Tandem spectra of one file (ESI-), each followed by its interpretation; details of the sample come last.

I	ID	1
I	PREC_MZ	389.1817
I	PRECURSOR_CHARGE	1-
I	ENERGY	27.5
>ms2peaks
59.014(100%) <C2H3O2->
61.988(5%)
183.139(3%)
227.128(4%)
$$$$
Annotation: Composition C18H29O9-; not identified further.

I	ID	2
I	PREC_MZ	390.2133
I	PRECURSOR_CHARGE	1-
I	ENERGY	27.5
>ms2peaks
59.014(5%) <C2H3O2->
61.988(100%)
275.093(4%)
$$$$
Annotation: The ion is best explained as C18H32NO8-.

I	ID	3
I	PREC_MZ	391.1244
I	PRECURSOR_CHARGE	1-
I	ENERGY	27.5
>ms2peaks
59.014(54%) <C2H3O2->
71.014(5%) <C3H3O2->
73.030(6%) <C3H5O2->
85.029(4%) <C4H5O2->
101.024(4%) <C4H5O3->
103.004(100%) <C3H3O4->
113.024(4%) <C5H5O3->
134.037(5%)
153.092(11%) <C9H13O2->
171.103(11%) <C9H15O3->
193.050(14%) <C10H9O4->
215.092(60%) <C10H15O5->
216.096(5%)
239.092(4%) <C12H15O5->
257.103(8%) <C12H17O6->
287.114(8%)
347.134(4%)
391.124(21%) <C16H23O11- precursor>
$$$$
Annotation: Ion C16H23O11-, likely [M-H]- of C16H24O11; structure open.

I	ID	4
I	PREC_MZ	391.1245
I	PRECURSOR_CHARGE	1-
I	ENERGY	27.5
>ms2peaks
59.014(17%) <C2H3O2->
99.009(7%) <C4H3O3->
103.004(100%) <C3H3O4->
113.024(3%)
153.092(12%) <C9H13O2->
171.103(16%) <C9H15O3->
197.082(5%) <C10H13O4->
215.092(39%)
239.092(6%) <C12H15O5->
257.104(5%) <C12H17O6->
287.114(4%) <C13H19O7->
391.124(22%) <C16H23O11- precursor>
$$$$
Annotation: Ion C16H23O11-, likely [M-H]- of C16H24O11; structure open.

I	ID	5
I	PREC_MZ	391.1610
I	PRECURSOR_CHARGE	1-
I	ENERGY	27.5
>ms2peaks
55.019(5%) <C3H3O->
59.014(72%) <C2H3O2->
71.014(5%) <C3H3O2->
75.009(3%)
89.024(9%) <C3H5O3->
101.024(5%) <C4H5O3->
139.113(33%) <C9H15O->
147.030(7%) <C5H7O5->
155.108(4%)
181.124(15%) <C11H17O2->
183.103(35%) <C10H15O3->
199.134(4%)
225.113(9%) <C12H17O4->
243.124(100%) <C12H19O5->
244.127(7%)
391.160(64%) <C17H27O10- precursor>
$$$$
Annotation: Ion C17H27O10-, likely [M-H]- of C17H28O10; structure open.

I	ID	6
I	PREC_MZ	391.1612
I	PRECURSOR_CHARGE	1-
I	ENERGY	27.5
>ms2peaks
55.019(9%) <C3H3O->
59.014(57%) <C2H3O2->
71.014(12%) <C3H3O2->
73.029(7%) <C3H5O2->
85.029(7%) <C4H5O2->
89.024(7%) <C3H5O3->
101.024(11%) <C4H5O3->
139.113(28%) <C9H15O->
147.030(7%) <C5H7O5->
165.041(5%) <C5H9O6->
181.124(13%) <C11H17O2->
183.103(30%) <C10H15O3->
199.133(5%)
225.114(8%) <C12H17O4->
229.144(8%) <C12H21O4->
243.124(100%) <C12H19O5->
244.127(8%)
391.158(24%) <C17H27O10- precursor>
$$$$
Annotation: Ion C17H27O10-, likely [M-H]- of C17H28O10; structure open.

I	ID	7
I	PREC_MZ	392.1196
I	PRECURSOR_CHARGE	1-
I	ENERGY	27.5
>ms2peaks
59.014(100%) <C2H3O2->
61.988(18%)
69.035(7%) <C4H5O->
71.014(46%) <C3H3O2->
72.993(10%) <C2HO3->
73.030(39%) <C3H5O2->
83.014(13%) <C4H3O2->
85.029(17%) <C4H5O2->
87.009(7%) <C3H3O3->
89.024(21%) <C3H5O3->
99.009(12%) <C4H3O3->
101.024(61%) <C4H5O3->
113.024(16%) <C5H5O3->
125.024(12%) <C6H5O3->
131.071(17%) <C6H11O3->
143.035(15%) <C6H7O4->
149.045(14%) <C5H9O5->
161.045(16%) <C6H9O5->
$$$$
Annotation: Best ion formula, uncertain: C15H22NO11-.

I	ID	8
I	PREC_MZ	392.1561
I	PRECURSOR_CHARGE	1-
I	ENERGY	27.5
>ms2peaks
59.014(69%) <C2H3O2->
71.014(80%) <C3H3O2->
73.029(21%) <C3H5O2->
85.029(14%) <C4H5O2->
89.024(100%) <C3H5O3->
97.029(8%) <C5H5O2->
99.009(26%) <C4H3O3->
101.024(32%) <C4H5O3->
113.024(15%) <C5H5O3->
115.040(6%) <C5H7O3->
125.024(29%) <C6H5O3->
131.035(16%) <C5H7O4->
149.045(42%) <C5H9O5->
161.046(23%) <C6H9O5->
191.056(13%) <C7H11O6->
233.067(22%) <C9H13O7->
293.088(46%)
392.156(32%) <C16H26NO10- precursor>
$$$$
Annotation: Ion C16H26NO10-, likely [M-H]- of C16H27NO10; structure open.

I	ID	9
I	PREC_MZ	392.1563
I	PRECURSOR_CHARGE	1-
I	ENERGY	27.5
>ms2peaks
59.014(71%) <C2H3O2->
71.014(46%) <C3H3O2->
73.029(19%) <C3H5O2->
85.029(5%) <C4H5O2->
89.024(100%) <C3H5O3->
99.009(28%) <C4H3O3->
101.024(34%) <C4H5O3->
113.025(6%) <C5H5O3->
125.024(4%) <C6H5O3->
131.035(17%) <C5H7O4->
149.046(66%) <C5H9O5->
191.056(15%) <C7H11O6->
221.067(3%)
251.077(3%)
$$$$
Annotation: Ion C16H26NO10-, likely [M-H]- of C16H27NO10; structure open.

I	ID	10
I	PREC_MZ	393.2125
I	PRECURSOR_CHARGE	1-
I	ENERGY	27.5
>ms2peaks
59.014(100%) <C2H3O2->
61.988(4%)
71.014(5%) <C3H3O2->
88.988(5%) <C2HO4->
101.024(6%) <C4H5O3->
333.192(16%) <C16H29O7- (C2H4O2 lost)>
$$$$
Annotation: Composition C18H33O9-; not identified further. Likely class: Fatty Acyls.

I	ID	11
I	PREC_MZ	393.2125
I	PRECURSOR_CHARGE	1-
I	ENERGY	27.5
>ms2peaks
59.014(100%) <C2H3O2->
61.988(4%)
71.014(5%) <C3H3O2->
88.988(5%) <C2HO4->
101.024(6%) <C4H5O3->
333.192(16%) <C16H29O7- (C2H4O2 lost)>
$$$$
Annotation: Composition C18H33O9-; not identified further.

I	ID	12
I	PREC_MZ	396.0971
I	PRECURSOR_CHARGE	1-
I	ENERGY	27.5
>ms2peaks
110.007(3%)
120.997(100%) <C3H5O3S->
128.018(5%) <C5H6NOS->
396.097(17%) <C14H22NO10S- precursor>
$$$$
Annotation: Formula C14H23NO10S ([M-H]-), rings plus double bonds: 4. No structure assigned.

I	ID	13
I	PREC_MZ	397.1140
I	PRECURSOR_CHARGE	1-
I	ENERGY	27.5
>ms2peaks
59.014(3%)
61.988(12%)
69.035(6%) <C4H5O->
119.050(27%) <C8H7O->
145.030(10%) <C9H5O2->
147.082(5%) <C10H11O->
149.097(10%) <C10H13O->
163.040(40%) <C9H7O3->
163.113(3%)
173.097(5%) <C12H13O->
191.108(100%) <C12H15O2->
192.111(6%)
215.108(3%)
235.061(19%) <C12H11O5->
$$$$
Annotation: Best ion formula, uncertain: C18H21O10-.

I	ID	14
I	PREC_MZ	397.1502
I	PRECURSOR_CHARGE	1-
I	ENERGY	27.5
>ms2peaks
69.035(7%) <C4H5O->
147.082(4%)
149.097(11%) <C10H13O->
163.113(3%)
173.097(5%) <C12H13O->
191.108(100%) <C12H15O2->
192.111(6%)
215.107(3%)
397.150(6%) <C19H25O9- precursor>
$$$$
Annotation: Ion C19H25O9-, likely [M-H]- of C19H26O9; structure open.

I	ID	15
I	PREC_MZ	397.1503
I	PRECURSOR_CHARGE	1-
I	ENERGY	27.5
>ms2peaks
59.014(9%) <C2H3O2->
61.988(7%)
69.034(6%) <C4H5O->
71.014(4%)
119.050(31%) <C8H7O->
145.030(11%) <C9H5O2->
147.081(4%)
149.097(10%) <C10H13O->
163.040(47%) <C9H7O3->
163.112(3%)
173.097(5%) <C12H13O->
191.108(100%) <C12H15O2->
192.111(7%)
235.061(23%) <C12H11O5->
397.153(5%) <C19H25O9- precursor>
$$$$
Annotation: Ion C19H25O9-, likely [M-H]- of C19H26O9; structure open.

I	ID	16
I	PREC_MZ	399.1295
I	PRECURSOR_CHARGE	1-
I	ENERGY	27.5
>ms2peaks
55.019(4%)
59.014(14%) <C2H3O2->
71.014(4%) <C3H3O2->
103.004(100%) <C3H3O4->
154.999(16%)
179.108(13%) <C11H15O2->
223.097(8%)
265.108(4%)
399.128(10%) <C18H23O10- precursor>
$$$$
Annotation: Ion C18H23O10-, likely [M-H]- of C18H24O10; structure open.

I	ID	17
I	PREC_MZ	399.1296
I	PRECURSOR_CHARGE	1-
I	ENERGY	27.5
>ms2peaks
59.014(21%) <C2H3O2->
71.014(10%) <C3H3O2->
89.024(5%) <C3H5O3->
103.004(100%) <C3H3O4->
161.097(5%) <C11H13O->
179.108(22%) <C11H15O2->
203.108(8%) <C13H15O2->
223.098(15%) <C12H15O4->
295.119(3%)
399.127(7%) <C18H23O10- precursor>
$$$$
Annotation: Ion C18H23O10-, likely [M-H]- of C18H24O10; structure open.

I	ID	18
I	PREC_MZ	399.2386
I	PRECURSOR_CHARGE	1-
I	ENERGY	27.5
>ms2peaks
57.035(5%) <C3H5O->
59.014(65%) <C2H3O2->
71.014(100%) <C3H3O2->
73.029(22%) <C3H5O2->
83.014(10%) <C4H3O2->
85.029(37%) <C4H5O2->
87.009(6%) <C3H3O3->
89.024(44%) <C3H5O3->
95.014(7%) <C5H3O2->
99.009(9%) <C4H3O3->
101.024(62%) <C4H5O3->
113.024(39%) <C5H5O3->
119.035(21%) <C4H7O4->
137.024(5%) <C7H5O3->
143.035(6%) <C6H7O4->
159.030(8%) <C6H7O5->
159.066(13%) <C7H11O4->
161.046(38%) <C6H9O5->
$$$$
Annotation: Ion C21H35O7-, likely [M-H]- of C21H36O7; structure open.

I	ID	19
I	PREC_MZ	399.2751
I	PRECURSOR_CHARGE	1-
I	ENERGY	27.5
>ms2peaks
59.014(100%) <C2H3O2->
61.988(5%)
201.113(6%)
$$$$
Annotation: Composition C22H39O6-; not identified further.

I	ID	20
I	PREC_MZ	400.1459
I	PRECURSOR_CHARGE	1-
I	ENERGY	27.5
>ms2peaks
59.014(8%) <C2H3O2->
61.988(100%)
71.014(4%)
101.025(3%)
179.035(4%)
$$$$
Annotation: Precursor ion composition C14H26NO12-; no structure assigned.

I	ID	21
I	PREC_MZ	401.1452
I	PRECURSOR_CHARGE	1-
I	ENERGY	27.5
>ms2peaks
59.014(15%) <C2H3O2->
71.014(3%)
73.029(4%) <C3H5O2->
103.004(100%) <C3H3O4->
181.123(20%) <C11H17O2->
225.113(33%) <C12H17O4->
267.124(11%)
401.145(12%) <C18H25O10- precursor>
$$$$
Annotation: Ion C18H25O10-, likely [M-H]- of C18H26O10; structure open.

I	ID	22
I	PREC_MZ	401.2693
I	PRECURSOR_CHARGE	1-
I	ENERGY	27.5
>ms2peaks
55.019(1%) <C3H3O->
61.988(1%)
69.035(10%) <C4H5O->
71.050(1%) <C4H7O->
97.066(1%)
99.045(19%) <C5H7O2->
121.029(1%)
165.129(1%)
275.238(7%)
276.242(1%)
301.217(9%)
302.220(1%)
319.228(8%)
320.231(1%)
357.280(1%)
401.269(100%) <C25H37O4- precursor>
$$$$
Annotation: Composition C25H37O4-; not identified further.

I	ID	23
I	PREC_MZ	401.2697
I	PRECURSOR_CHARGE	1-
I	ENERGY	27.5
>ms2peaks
55.019(1%) <C3H3O->
69.035(7%) <C4H5O->
97.066(1%) <C6H9O->
99.045(28%) <C5H7O2->
121.030(1%)
275.238(6%) <C19H31O->
301.217(11%) <C20H29O2->
302.220(1%)
319.228(7%)
401.269(100%) <C25H37O4- precursor>
$$$$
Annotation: Composition C25H37O4-; not identified further.

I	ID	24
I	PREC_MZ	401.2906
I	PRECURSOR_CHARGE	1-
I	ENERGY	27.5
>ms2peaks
59.014(100%) <C2H3O2->
121.030(6%) <C7H5O2->
341.269(4%)
$$$$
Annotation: Composition C22H41O6-; not identified further.

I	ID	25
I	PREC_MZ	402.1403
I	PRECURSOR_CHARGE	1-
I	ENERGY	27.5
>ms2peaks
57.034(100%) <C3H5O->
59.014(54%) <C2H3O2->
71.014(20%) <C3H3O2->
73.030(12%) <C3H5O2->
83.014(4%)
85.029(5%) <C4H5O2->
89.024(7%) <C3H5O3->
96.046(27%) <C5H6NO->
99.045(96%) <C5H7O2->
101.024(34%) <C4H5O3->
113.025(11%) <C5H5O3->
119.035(3%)
123.045(7%) <C7H7O2->
125.024(40%) <C6H5O3->
143.035(5%) <C6H7O4->
161.045(15%) <C6H9O5->
203.056(5%) <C8H11O6->
402.142(3%) <C17H24NO10- precursor>
$$$$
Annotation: Best ion formula, uncertain: C17H24NO10-.

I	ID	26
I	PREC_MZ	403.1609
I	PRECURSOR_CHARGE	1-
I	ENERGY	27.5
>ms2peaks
59.014(72%) <C2H3O2->
61.988(23%)
71.014(7%) <C3H3O2->
89.025(7%) <C3H5O3->
101.024(3%)
113.024(5%) <C5H5O3->
137.097(6%) <C9H13O->
161.097(5%) <C11H13O->
179.108(4%) <C11H15O2->
181.087(9%) <C10H13O3->
197.118(54%) <C11H17O3->
223.097(5%)
241.108(100%) <C12H17O5->
242.111(6%)
403.159(9%) <C18H27O10- precursor>
$$$$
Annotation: Composition C18H27O10-; not identified further.

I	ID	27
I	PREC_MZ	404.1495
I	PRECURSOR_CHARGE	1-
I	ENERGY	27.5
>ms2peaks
58.030(9%) <C2H4NO->
59.014(6%) <C2H3O2->
74.025(19%) <C2H4NO2->
86.025(9%) <C3H4NO2->
87.056(6%) <C3H7N2O->
99.056(18%) <C4H7N2O->
128.035(54%) <C5H6NO3->
143.046(69%) <C5H7N2O3->
146.045(6%) <C5H8NO4->
160.007(19%) <C5H6NO3S->
177.033(6%)
179.046(13%) <C8H7N2O3->
210.088(14%) <C9H12N3O3->
254.078(21%)
272.089(34%)
288.065(12%)
306.077(100%) <C10H16N3O6S- (C6H10O lost)>
307.079(7%)
$$$$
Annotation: Ion C16H26N3O7S-, likely [M-H]- of C16H27N3O7S; structure open.
Ranked candidates for C16H27N3O7S [M-H]-: 20% CCCC(CC=O)SCC(NC(=O)CCC(N)C(=O)O)C(=O)NCC(=O)O; 80% something else

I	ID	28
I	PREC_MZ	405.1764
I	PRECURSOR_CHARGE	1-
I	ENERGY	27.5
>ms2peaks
59.014(39%) <C2H3O2->
139.113(24%) <C9H15O->
181.123(10%) <C11H17O2->
183.103(25%) <C10H15O3->
199.134(3%)
225.113(9%) <C12H17O4->
243.124(100%) <C12H19O5->
244.127(7%)
285.134(15%) <C14H21O6->
315.144(3%)
345.155(16%)
405.175(8%) <C18H29O10- precursor>
$$$$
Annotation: Composition C18H29O10-; not identified further.

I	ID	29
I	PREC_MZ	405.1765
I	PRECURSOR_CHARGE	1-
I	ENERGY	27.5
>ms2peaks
59.014(28%) <C2H3O2->
139.113(21%) <C9H15O->
181.123(12%) <C11H17O2->
183.102(29%) <C10H15O3->
199.134(4%)
225.113(11%) <C12H17O4->
243.124(100%) <C12H19O5->
244.127(6%)
285.134(21%) <C14H21O6->
315.144(5%)
345.156(21%) <C16H25O8- (C2H4O2 lost)>
405.176(11%) <C18H29O10- precursor>
$$$$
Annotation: Composition C18H29O10-; not identified further.

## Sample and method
Species named by the depositors: Sedum alfredii
MS platform: Q Exactive
Study: Reference metabolome of Sedum alfredii, several tissues, redundant spectra removed
